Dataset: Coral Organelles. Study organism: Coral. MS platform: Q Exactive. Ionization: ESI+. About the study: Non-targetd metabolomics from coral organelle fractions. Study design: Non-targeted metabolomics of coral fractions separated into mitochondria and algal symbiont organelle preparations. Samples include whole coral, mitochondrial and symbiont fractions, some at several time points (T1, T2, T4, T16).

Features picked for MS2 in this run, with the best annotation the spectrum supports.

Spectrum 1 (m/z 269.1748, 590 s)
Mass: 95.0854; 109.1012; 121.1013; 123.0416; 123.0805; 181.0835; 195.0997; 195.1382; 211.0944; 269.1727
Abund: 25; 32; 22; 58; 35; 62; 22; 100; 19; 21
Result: Ion formula C15H25O4+; adduct and structure open.
Peak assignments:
269.1727: precursor
195.1382: C12H19O2+ (C3H6O2 lost)
121.1013: C9H13+
109.1012: C8H13+
95.0854: C7H11+

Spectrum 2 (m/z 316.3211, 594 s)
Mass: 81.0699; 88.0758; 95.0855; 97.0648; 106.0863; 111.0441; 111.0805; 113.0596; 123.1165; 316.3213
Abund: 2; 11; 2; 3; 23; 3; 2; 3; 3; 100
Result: Ion formula C19H42NO2+; adduct and structure open.
Peak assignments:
316.3213: precursor
123.1165: C9H15+
111.0805: C7H11O+
97.0648: C6H9O+
95.0855: C7H11+
81.0699: C6H9+

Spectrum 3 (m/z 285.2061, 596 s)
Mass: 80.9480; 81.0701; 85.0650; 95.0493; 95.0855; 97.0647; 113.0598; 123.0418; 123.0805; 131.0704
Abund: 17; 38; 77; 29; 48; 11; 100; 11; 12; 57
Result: Ion formula C16H29O4+; adduct and structure open.
Peak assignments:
131.0704: C6H11O3+
113.0598: C6H9O2+
97.0647: C6H9O+
95.0855: C7H11+
95.0493: C6H7O+
85.0650: C5H9O+
81.0701: C6H9+

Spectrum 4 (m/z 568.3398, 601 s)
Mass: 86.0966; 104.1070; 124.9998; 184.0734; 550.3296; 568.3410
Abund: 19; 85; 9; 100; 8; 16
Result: LPC 22:6, C30H50NO7P, [M+H]+; lysophosphatidylcholine by its class-specific fragments. The chain is known only by its carbons and double bonds.
Peak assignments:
568.3410: precursor
550.3296: C30H49NO6P+ (H2O lost)
184.0734: C5H15NO4P+
124.9998: C2H6O4P+
104.1070: C5H14NO+
86.0966: C5H12N+

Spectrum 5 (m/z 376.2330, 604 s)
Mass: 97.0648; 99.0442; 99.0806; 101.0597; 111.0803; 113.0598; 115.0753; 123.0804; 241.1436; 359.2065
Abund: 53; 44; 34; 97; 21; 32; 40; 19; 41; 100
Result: C18H34NO7+; most likely C18H30O7 as [M+NH4]+. No structure assigned.
Peak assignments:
359.2065: C18H31O7+ (NH3 lost)
241.1436: C13H21O4+
115.0753: C6H11O2+
113.0598: C6H9O2+
111.0803: C7H11O+
101.0597: C5H9O2+
99.0806: C6H11O+
99.0442: C5H7O2+
97.0648: C6H9O+

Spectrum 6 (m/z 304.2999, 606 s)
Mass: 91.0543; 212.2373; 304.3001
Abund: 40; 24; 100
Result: Benzododecinium, CCCCCCCCCCCC[N+](C)(C)Cc1ccccc1 or a close isomer (C21H38N, [M]+). Likely class: Benzene and substituted derivatives.
Structure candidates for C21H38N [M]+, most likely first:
Benzododecinium, CCCCCCCCCCCC[N+](C)(C)Cc1ccccc1, p=0.96
none of these, p=0.04
Peak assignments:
304.3001: precursor
212.2373: C14H30N+ (C7H8 lost)
91.0543: C7H7+

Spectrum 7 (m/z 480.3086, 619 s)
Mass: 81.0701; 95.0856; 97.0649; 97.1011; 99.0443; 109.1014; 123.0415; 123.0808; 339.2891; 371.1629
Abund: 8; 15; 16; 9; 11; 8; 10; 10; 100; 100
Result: lysophosphatidylethanolamine; LPE 18:1; C23H46NO7P; [M+H]+.
Peak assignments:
339.2891: C21H39O3+
109.1014: C8H13+
99.0443: C5H7O2+
97.1011: C7H13+
97.0649: C6H9O+
95.0856: C7H11+
81.0701: C6H9+

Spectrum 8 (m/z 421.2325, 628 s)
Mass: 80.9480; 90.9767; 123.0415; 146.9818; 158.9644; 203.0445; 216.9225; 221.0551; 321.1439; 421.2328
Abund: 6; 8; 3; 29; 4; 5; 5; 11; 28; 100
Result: C18H39NaO7P+; most likely C18H39O7P as [M+Na]+. No structure assigned. Likely class: Organic phosphoric acids and derivatives.
Structure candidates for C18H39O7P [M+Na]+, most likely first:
Tri(butoxyethyl)phosphate, CCCCOCCOP(=O)(OCCOCCCC)OCCOCCCC, p=0.16
none of these, p=0.84
Peak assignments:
421.2328: precursor
321.1439: C12H27NaO6P+
221.0551: C6H15NaO5P+
203.0445: C6H13NaO4P+
146.9818: C2H5NaO4P+

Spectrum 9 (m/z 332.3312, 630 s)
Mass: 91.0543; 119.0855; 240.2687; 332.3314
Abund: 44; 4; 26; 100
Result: Benzyl-dimethyl-tetradecylammonium, CCCCCCCCCCCCCC[N+](C)(C)Cc1ccccc1 or a close isomer (C23H42N, [M]+). Likely class: Benzene and substituted derivatives.
Structure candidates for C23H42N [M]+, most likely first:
Benzyl-dimethyl-tetradecylammonium, CCCCCCCCCCCCCC[N+](C)(C)Cc1ccccc1, p=0.97
none of these, p=0.03
Peak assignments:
332.3314: precursor
240.2687: C16H34N+ (C7H8 lost)
119.0855: C9H11+
91.0543: C7H7+

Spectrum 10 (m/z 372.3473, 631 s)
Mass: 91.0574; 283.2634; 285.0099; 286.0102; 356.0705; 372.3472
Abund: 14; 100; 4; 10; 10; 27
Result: Ion formula C22H46NO3+; adduct and structure open.
Peak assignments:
372.3472: precursor
283.2634: C18H35O2+ (C4H11NO lost)

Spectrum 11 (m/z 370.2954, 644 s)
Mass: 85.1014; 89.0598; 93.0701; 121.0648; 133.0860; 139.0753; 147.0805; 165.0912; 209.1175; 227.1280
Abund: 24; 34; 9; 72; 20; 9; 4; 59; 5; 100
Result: C21H40NO4+; most likely C21H36O4 as [M+NH4]+. No structure assigned. Likely class: Phenol ethers.
Structure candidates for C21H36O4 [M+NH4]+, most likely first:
CCCCCCC(C)(C)c1ccc(OCCOCCOCCO)cc1, p=0.29
none of these, p=0.71
Peak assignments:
227.1280: C12H19O4+
165.0912: C10H13O2+
147.0805: C10H11O+
139.0753: C8H11O2+
121.0648: C8H9O+
93.0701: C7H9+
85.1014: C6H13+

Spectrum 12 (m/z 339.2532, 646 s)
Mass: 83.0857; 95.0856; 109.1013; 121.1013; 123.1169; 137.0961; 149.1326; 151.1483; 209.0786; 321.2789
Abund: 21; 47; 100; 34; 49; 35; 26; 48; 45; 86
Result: Ion formula C20H35O4+; adduct and structure open.
Peak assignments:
151.1483: C11H19+
149.1326: C11H17+
137.0961: C9H13O+
123.1169: C9H15+
121.1013: C9H13+
109.1013: C8H13+
95.0856: C7H11+
83.0857: C6H11+

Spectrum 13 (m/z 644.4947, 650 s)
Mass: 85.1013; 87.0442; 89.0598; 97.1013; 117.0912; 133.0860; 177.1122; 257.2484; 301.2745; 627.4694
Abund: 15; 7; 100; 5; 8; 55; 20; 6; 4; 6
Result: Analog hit: Polidocanol | CCCCCCCCCCCCOCCOCCOCCOCCOCCOCCOCCOCCOCCO | [M+NH4]+ | delta +44.0262 | +C2H4O. That gives C32H66O11 ([M+NH4]+). The link is tentative.
Peak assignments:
627.4694: C32H67O11+ (NH3 lost)
301.2745: C18H37O3+
257.2484: C16H33O2+
177.1122: C8H17O4+
133.0860: C6H13O3+
117.0912: C6H13O2+
97.1013: C7H13+
89.0598: C4H9O2+
87.0442: C4H7O2+
85.1013: C6H13+

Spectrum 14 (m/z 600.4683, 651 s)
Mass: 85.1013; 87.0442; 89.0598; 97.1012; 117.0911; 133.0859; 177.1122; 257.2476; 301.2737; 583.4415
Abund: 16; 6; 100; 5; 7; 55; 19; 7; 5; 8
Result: C30H66NO10+; most likely C30H62O10 as [M+NH4]+. No structure assigned. Likely class: Organooxygen compounds.
Structure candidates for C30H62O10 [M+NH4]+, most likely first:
CCCCCCCCCCOCC(C)OCC(C)OCCOCCOCCOCCOCCOCCOCCO, p=0.51
Polidocanol, CCCCCCCCCCCCOCCOCCOCCOCCOCCOCCOCCOCCOCCO, p=0.03
none of these, p=0.46
Peak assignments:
583.4415: C30H63O10+ (NH3 lost)
301.2737: C18H37O3+
257.2476: C16H33O2+
177.1122: C8H17O4+
133.0859: C6H13O3+
117.0911: C6H13O2+
97.1012: C7H13+
89.0598: C4H9O2+
87.0442: C4H7O2+
85.1013: C6H13+

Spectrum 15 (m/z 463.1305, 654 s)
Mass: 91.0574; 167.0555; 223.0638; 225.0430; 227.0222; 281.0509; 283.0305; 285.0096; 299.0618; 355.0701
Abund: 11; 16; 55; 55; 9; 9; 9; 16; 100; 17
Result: Ion formula C23H22F3N2O3S+; adduct and structure open.
Peak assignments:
91.0574: C4H11S+

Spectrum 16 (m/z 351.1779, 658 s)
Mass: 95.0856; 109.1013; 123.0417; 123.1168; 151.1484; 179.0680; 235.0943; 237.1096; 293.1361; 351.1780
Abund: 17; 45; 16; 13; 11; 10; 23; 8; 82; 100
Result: C17H28NaO6+; most likely C17H28O6 as [M+Na]+. No structure assigned.
Peak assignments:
351.1780: precursor
293.1361: C14H22NaO5+ (C3H6O lost)
237.1096: C11H18NaO4+
235.0943: C11H16NaO4+
179.0680: C8H12NaO3+
151.1484: C11H19+
123.1168: C9H15+
109.1013: C8H13+
95.0856: C7H11+

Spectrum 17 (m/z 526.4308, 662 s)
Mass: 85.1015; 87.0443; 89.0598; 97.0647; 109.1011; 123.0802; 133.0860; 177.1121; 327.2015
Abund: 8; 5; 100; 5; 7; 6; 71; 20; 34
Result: C27H60NO8+; most likely C27H56O8 as [M+NH4]+. No structure assigned. Likely class: Organooxygen compounds.
Structure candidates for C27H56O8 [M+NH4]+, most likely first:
CCCCCCCCCCCCCOCCOCCOCCOCCOCCOCCOCCO, p=0.19
CCCCCCCCCCCC(C)OCCOCCOCCOCCOCCOCCOCCO (in silico), p=0.10
none of these, p=0.71
Peak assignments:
327.2015: C14H31O8+
109.1011: C8H13+
97.0647: C6H9O+
87.0443: C4H7O2+
85.1015: C6H13+

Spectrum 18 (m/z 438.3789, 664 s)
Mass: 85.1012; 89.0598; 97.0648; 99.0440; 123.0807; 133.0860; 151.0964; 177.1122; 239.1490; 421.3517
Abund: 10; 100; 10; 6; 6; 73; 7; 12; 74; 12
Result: C23H52NO6+; most likely C23H48O6 as [M+NH4]+. No structure assigned. Likely class: Organooxygen compounds.
Structure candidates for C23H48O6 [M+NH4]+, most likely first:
2-[2-[2-[2-(2-tridecoxyethoxy)ethoxy]ethoxy]ethoxy]ethanol, CCCCCCCCCCCCCOCCOCCOCCOCCOCCO, p=0.22
CCCCCCCCCCCC(C)OCCOCCOCCOCCOCCO (in silico), p=0.05
none of these, p=0.73
Peak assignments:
421.3517: C23H49O6+ (NH3 lost)
239.1490: C10H23O6+
151.0964: C6H15O4+
99.0440: C5H7O2+
97.0648: C6H9O+
85.1012: C6H13+

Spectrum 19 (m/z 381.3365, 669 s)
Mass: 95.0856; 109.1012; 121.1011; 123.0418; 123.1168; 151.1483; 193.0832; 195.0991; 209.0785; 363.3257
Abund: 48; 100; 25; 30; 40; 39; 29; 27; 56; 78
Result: Ion formula C24H45O3+; adduct and structure open.
Peak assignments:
363.3257: C24H43O2+ (H2O lost)
151.1483: C11H19+
123.1168: C9H15+
121.1011: C9H13+
109.1012: C8H13+
95.0856: C7H11+
